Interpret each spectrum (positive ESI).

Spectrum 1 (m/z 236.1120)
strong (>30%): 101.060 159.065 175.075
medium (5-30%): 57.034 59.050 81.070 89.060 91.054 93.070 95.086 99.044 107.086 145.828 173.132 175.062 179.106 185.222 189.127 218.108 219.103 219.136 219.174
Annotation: Composition C9H18NO6+; not identified further. (p = 0.94). RT = 8.3 min.
Annotated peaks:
57.034 C3H5O+
59.050 C3H7O+
81.070 C6H9+
89.060 C4H9O2+
91.054 C7H7+
93.070 C7H9+
95.086 C7H11+
99.044 C5H7O2+
101.060 C5H9O2+
107.086 C8H11+
159.065 C7H11O4+ (C2H7NO2 lost)
Ranked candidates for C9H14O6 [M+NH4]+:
triacetin, CC(=O)OCC(COC(C)=O)OC(C)=O (0.30)
not listed (0.70)

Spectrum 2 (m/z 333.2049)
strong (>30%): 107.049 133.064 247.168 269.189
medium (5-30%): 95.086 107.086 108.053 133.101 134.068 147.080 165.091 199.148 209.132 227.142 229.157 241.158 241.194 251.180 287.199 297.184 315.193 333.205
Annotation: Composition C20H29O4+; not identified further. (p = 0.99). RT = 8.3 min.
Annotated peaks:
95.086 C7H11+
107.049 C7H7O+
107.086 C8H11+
133.064 C9H9O+
133.101 C10H13+
147.080 C10H11O+
165.091 C10H13O2+
199.148 C15H19+
227.142 C16H19O+
229.157 C16H21O+
241.158 C17H21O+ (C3H8O3 lost)
241.194 C18H25+ (C2H4O4 lost)
247.168 C16H23O2+ (C4H6O2 lost)
251.180 C19H23+ (CH6O4 lost)
269.189 C19H25O+ (CH2O2 + H2O lost)
287.199 C19H27O2+ (CH2O2 lost)
297.184 C20H25O2+ (2 H2O lost)
333.205 C20H29O4+ precursor

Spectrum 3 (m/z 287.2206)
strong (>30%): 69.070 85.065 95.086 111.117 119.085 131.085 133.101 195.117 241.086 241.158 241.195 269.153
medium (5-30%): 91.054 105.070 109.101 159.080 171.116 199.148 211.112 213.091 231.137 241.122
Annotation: Composition C16H31O4+; not identified further. (p = 0.97). RT = 8.4 min.
Annotated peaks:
69.070 C5H9+
85.065 C5H9O+
91.054 C7H7+
95.086 C7H11+
105.070 C8H9+
109.101 C8H13+
111.117 C8H15+
119.085 C9H11+
131.085 C10H11+
133.101 C10H13+
171.116 C13H15+
199.148 C15H19+ (CH12O4 lost)
Ranked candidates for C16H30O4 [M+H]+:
2,2,4-Trimethyl-1,3-pentadienol diisobutyrate, CC(C)C(=O)OCC(C)(C)C(OC(=O)C(C)C)C(C)C (0.26)
CCC(O)CC1C(O)CC(O)C1CC=CCCCCO (0.03)
not listed (0.71)

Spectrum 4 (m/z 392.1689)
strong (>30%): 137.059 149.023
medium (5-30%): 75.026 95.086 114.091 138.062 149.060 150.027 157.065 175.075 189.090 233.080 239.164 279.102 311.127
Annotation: Nortrachelogenin, COc1cc(CC2COC(=O)C2(O)Cc2ccc(O)c(OC)c2)ccc1O or a close isomer (C20H22O7, [M+NH4]+). (p = 0.91). RT = 8.4 min.
Annotated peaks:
95.086 C7H11+
137.059 C8H9O2+
149.023 C8H5O3+
149.060 C9H9O2+
157.065 C11H9O+
175.075 C11H11O2+
189.090 C12H13O2+
233.080 C13H13O4+
239.164 C14H23O3+
279.102 C18H15O3+
311.127 C19H19O4+ (CH7NO3 lost)
Ranked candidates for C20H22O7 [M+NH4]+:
Nortrachelogenin, COc1cc(CC2COC(=O)C2(O)Cc2ccc(O)c(OC)c2)ccc1O (0.12)
Hydroxymatairesinol, COc1cc(CC2C(=O)OCC2C(O)c2ccc(O)c(OC)c2)ccc1O (0.05)
COc1ccc(CC2COC(=O)C2(O)Cc2ccc(O)c(OC)c2)cc1O (in silico) (0.04)
not listed (0.79)

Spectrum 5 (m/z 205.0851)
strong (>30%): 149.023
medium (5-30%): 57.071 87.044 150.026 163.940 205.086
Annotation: Composition C12H13O3+; not identified further. (p = 1.00). RT = 8.4 min.
Annotated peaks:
57.071 C4H9+
87.044 C4H7O2+
149.023 C8H5O3+ (C4H8 lost)
205.086 C12H13O3+ precursor

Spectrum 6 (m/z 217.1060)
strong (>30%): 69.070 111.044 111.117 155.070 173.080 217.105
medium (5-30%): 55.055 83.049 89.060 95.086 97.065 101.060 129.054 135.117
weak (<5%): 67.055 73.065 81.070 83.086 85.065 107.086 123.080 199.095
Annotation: Unassigned. RT = 8.4 min

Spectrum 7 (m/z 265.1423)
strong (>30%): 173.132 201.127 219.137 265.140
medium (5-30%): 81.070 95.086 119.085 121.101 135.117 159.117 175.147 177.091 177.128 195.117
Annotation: Unassigned. RT = 8.4 min

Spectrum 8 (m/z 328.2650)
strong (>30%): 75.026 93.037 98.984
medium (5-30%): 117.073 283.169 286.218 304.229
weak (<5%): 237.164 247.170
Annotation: Unassigned. RT = 8.5 min

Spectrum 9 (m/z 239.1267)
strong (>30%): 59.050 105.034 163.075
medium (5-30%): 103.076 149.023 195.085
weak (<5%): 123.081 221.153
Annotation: Ion C13H19O4+, likely [M+H]+ of C13H18O4; structure open. (p = 0.98). RT = 8.5 min.
Annotated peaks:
59.050 C3H7O+
103.076 C5H11O2+
105.034 C7H5O+
123.081 C8H11O+
163.075 C10H11O2+ (C3H8O2 lost)
Ranked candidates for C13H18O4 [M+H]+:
2-[2-(2-methoxyethoxy)ethoxy]-1-phenylethanone, COCCOCCOCC(=O)c1ccccc1 (0.14)
1-(2-hydroxypropoxy)propan-2-yl benzoate, CC(O)COCC(C)OC(=O)c1ccccc1 (0.09)
not listed (0.77)

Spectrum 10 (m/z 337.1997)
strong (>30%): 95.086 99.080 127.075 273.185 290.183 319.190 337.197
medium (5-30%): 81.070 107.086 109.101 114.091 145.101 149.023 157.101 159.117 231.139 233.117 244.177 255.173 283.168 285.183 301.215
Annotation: Not annotated. RT = 8.5 min

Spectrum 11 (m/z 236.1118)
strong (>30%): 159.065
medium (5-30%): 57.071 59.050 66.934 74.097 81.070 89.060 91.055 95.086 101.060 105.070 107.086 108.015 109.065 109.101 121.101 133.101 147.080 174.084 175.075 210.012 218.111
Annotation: Ion C9H18NO6+, likely [M+NH4]+ of C9H14O6; structure open. (p = 0.94). RT = 8.5 min.
Annotated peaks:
57.071 C4H9+
59.050 C3H7O+
81.070 C6H9+
89.060 C4H9O2+
91.055 C7H7+
95.086 C7H11+
101.060 C5H9O2+
105.070 C8H9+
107.086 C8H11+
109.065 C7H9O+
109.101 C8H13+
159.065 C7H11O4+ (C2H7NO2 lost)
Ranked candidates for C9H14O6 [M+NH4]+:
1,1-diacetyloxypropan-2-yl acetate, CC(=O)OC(C)C(OC(C)=O)OC(C)=O (0.23)
triacetin, CC(=O)OCC(COC(C)=O)OC(C)=O (0.22)
not listed (0.55)

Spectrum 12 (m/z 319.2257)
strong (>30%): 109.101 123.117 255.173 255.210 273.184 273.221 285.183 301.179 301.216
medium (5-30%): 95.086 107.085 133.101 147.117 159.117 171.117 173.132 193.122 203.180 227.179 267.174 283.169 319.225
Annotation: Composition C20H31O3+; not identified further. (p = 1.00). RT = 8.5 min.
Annotated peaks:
95.086 C7H11+
107.085 C8H11+
109.101 C8H13+
123.117 C9H15+
133.101 C10H13+
147.117 C11H15+
159.117 C12H15+
171.117 C13H15+
173.132 C13H17+
193.122 C12H17O2+
203.180 C15H23+
227.179 C17H23+ (C3H8O3 lost)
255.173 C18H23O+ (C2H8O2 lost)
255.210 C19H27+ (CH2O2 + H2O lost)
267.174 C19H23O+ (CH8O2 lost)
273.184 C18H25O2+ (C2H6O lost)
273.221 C19H29O+ (CH2O2 lost)
285.183 C19H25O2+ (CH6O lost)
301.216 C20H29O2+ (H2O lost)
319.225 C20H31O3+ precursor

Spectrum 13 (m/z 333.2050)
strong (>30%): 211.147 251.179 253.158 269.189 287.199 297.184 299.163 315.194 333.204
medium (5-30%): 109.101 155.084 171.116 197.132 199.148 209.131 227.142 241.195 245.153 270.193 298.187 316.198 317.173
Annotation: Composition C20H29O4+; not identified further. (p = 1.00). RT = 8.5 min.
Annotated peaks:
109.101 C8H13+
155.084 C12H11+
171.116 C13H15+
197.132 C15H17+
199.148 C15H19+
211.147 C16H19+
227.142 C16H19O+
241.195 C18H25+ (C2H4O4 lost)
245.153 C16H21O2+ (C4H8O2 lost)
251.179 C19H23+ (CH6O4 lost)
253.158 C18H21O+ (C2H8O3 lost)
269.189 C19H25O+ (CH2O2 + H2O lost)
287.199 C19H27O2+ (CH2O2 lost)
297.184 C20H25O2+ (2 H2O lost)
299.163 C19H23O3+ (CH6O lost)
315.194 C20H27O3+ (H2O lost)
317.173 C19H25O4+ (CH4 lost)
333.204 C20H29O4+ precursor

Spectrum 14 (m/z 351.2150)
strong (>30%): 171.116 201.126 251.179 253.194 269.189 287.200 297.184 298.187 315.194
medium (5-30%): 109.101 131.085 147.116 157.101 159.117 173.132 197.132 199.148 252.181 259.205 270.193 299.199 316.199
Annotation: Composition C20H31O5+; not identified further. (p = 1.00). RT = 8.5 min.
Annotated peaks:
109.101 C8H13+
131.085 C10H11+
147.116 C11H15+
157.101 C12H13+
159.117 C12H15+
171.116 C13H15+
173.132 C13H17+
199.148 C15H19+
201.126 C14H17O+
251.179 C19H23+
253.194 C19H25+ (CH6O5 lost)
259.205 C18H27O+ (C2H4O4 lost)
269.189 C19H25O+ (CH6O4 lost)
287.200 C19H27O2+ (CH2O2 + H2O lost)
297.184 C20H25O2+ (3 H2O lost)
315.194 C20H27O3+ (2 H2O lost)

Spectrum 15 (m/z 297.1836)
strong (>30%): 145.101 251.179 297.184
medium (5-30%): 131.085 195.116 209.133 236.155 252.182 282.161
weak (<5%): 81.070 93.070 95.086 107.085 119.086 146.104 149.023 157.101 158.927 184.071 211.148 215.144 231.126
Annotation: Composition C20H25O2+; not identified further. Class: Prenol lipids. (p = 1.00). RT = 8.5 min.
Annotated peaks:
81.070 C6H9+
93.070 C7H9+
95.086 C7H11+
107.085 C8H11+
119.086 C9H11+
131.085 C10H11+
145.101 C11H13+
157.101 C12H13+
195.116 C15H15+
209.133 C16H17+ (C4H8O2 lost)
211.148 C16H19+ (C4H6O2 lost)
236.155 C18H20+•
251.179 C19H23+ (CH2O2 lost)
282.161 C19H22O2+•
297.184 C20H25O2+ precursor

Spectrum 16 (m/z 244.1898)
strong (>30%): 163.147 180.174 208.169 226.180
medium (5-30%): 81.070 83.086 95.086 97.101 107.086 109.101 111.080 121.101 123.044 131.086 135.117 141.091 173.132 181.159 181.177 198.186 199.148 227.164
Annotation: Ion C13H26NO3+, likely [M+H]+ of C13H25NO3; structure open. (p = 0.96). RT = 8.6 min.
Annotated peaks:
81.070 C6H9+
83.086 C6H11+
95.086 C7H11+
97.101 C7H13+
107.086 C8H11+
109.101 C8H13+
111.080 C7H11O+
121.101 C9H13+
123.044 C7H7O2+
131.086 C10H11+
135.117 C10H15+
141.091 C8H13O2+
163.147 C12H19+ (CH7NO3 lost)
173.132 C13H17+ (H9NO3 lost)
180.174 C12H22N+ (CH2O2 + H2O lost)
181.159 C12H21O+ (CH5NO2 lost)
198.186 C12H24NO+ (CH2O2 lost)
208.169 C13H22NO+ (2 H2O lost)
226.180 C13H24NO2+ (H2O lost)
227.164 C13H23O3+ (NH3 lost)
Ranked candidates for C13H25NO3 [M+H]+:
13-amino-13-oxotridecanoic acid, NC(=O)CCCCCCCCCCCC(=O)O (in silico) (0.21)
not listed (0.79)

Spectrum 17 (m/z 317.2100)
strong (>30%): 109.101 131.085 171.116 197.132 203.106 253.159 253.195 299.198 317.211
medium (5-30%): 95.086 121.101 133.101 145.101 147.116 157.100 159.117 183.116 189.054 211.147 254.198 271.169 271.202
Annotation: Composition C20H29O3+; not identified further. (p = 1.00). RT = 8.6 min.
Annotated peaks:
95.086 C7H11+
109.101 C8H13+
121.101 C9H13+
131.085 C10H11+
133.101 C10H13+
145.101 C11H13+
147.116 C11H15+
157.100 C12H13+
159.117 C12H15+
171.116 C13H15+
183.116 C14H15+
189.054 C11H9O3+
197.132 C15H17+
203.106 C13H15O2+
211.147 C16H19+
253.159 C18H21O+ (C2H8O2 lost)
253.195 C19H25+ (CH2O2 + H2O lost)
271.169 C18H23O2+ (C2H6O lost)
299.198 C20H27O2+ (H2O lost)
317.211 C20H29O3+ precursor

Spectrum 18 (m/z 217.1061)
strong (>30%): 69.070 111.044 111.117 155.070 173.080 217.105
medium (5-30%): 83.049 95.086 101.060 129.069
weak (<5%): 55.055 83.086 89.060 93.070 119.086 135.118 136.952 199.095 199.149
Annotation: Unknown. RT = 8.6 min

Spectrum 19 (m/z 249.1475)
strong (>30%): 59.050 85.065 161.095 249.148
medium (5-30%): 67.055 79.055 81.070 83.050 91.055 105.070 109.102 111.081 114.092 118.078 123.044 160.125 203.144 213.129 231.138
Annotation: Composition C15H21O3+; not identified further. (p = 1.00). RT = 8.6 min.
Annotated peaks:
59.050 C3H7O+
67.055 C5H7+
79.055 C6H7+
81.070 C6H9+
83.050 C5H7O+
85.065 C5H9O+
91.055 C7H7+
105.070 C8H9+
109.102 C8H13+
111.081 C7H11O+
118.078 C9H10+•
123.044 C7H7O2+
161.095 C11H13O+ (C4H8O2 lost)
231.138 C15H19O2+ (H2O lost)
249.148 C15H21O3+ precursor

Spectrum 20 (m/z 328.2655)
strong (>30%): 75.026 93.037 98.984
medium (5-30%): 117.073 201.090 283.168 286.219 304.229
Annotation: Not annotated. RT = 8.6 min

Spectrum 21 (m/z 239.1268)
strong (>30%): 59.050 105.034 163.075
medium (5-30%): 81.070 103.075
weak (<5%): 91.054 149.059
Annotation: Ion C13H19O4+, likely [M+H]+ of C13H18O4; structure open. (p = 0.99). RT = 8.6 min.
Annotated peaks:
59.050 C3H7O+
81.070 C6H9+
91.054 C7H7+
103.075 C5H11O2+
105.034 C7H5O+
149.059 C9H9O2+ (C4H10O2 lost)
163.075 C10H11O2+ (C3H8O2 lost)
Ranked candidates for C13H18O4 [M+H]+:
2-[2-(2-methoxyethoxy)ethoxy]-1-phenylethanone, COCCOCCOCC(=O)c1ccccc1 (0.14)
1-(2-hydroxypropoxy)propan-2-yl benzoate, CC(O)COCC(C)OC(=O)c1ccccc1 (0.09)
not listed (0.77)

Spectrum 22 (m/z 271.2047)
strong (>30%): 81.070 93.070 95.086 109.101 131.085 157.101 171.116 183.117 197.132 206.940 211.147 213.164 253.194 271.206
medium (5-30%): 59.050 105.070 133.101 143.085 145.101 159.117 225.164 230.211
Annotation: Composition C19H27O+; not identified further. Class: Prenol lipids. (p = 1.00). RT = 8.6 min.
Annotated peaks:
59.050 C3H7O+
81.070 C6H9+
93.070 C7H9+
95.086 C7H11+
105.070 C8H9+
109.101 C8H13+
131.085 C10H11+
133.101 C10H13+
143.085 C11H11+
145.101 C11H13+
157.101 C12H13+
159.117 C12H15+
171.116 C13H15+
183.117 C14H15+ (C5H12O lost)
197.132 C15H17+ (C4H10O lost)
211.147 C16H19+ (C3H8O lost)
213.164 C16H21+ (C3H6O lost)
225.164 C17H21+ (C2H6O lost)
253.194 C19H25+ (H2O lost)
271.206 C19H27O+ precursor

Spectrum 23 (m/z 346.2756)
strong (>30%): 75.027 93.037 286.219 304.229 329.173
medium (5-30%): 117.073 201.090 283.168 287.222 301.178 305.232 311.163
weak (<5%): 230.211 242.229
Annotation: Unassigned. RT = 8.7 min

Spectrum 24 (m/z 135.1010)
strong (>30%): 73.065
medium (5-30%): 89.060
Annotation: Composition C6H15O3+; not identified further. (p = 1.00). RT = 8.7 min.
Annotated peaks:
73.065 C4H9O+ (C2H6O2 lost)
89.060 C4H9O2+ (C2H6O lost)

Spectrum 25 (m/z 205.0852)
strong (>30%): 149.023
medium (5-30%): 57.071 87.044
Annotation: Composition C12H13O3+; not identified further. (p = 1.00). RT = 8.8 min.
Annotated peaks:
57.071 C4H9+
87.044 C4H7O2+
149.023 C8H5O3+ (C4H8 lost)

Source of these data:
The study covers: Bacteria, Fungi
Instrument: Q Exactive Plus
Preparation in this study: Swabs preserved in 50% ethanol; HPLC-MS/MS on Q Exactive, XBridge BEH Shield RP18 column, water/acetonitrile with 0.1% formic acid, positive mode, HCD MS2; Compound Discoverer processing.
Material: building material coupon swab
Setting: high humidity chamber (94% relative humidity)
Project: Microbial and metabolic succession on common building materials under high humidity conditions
Tags: metabolomics, built environment
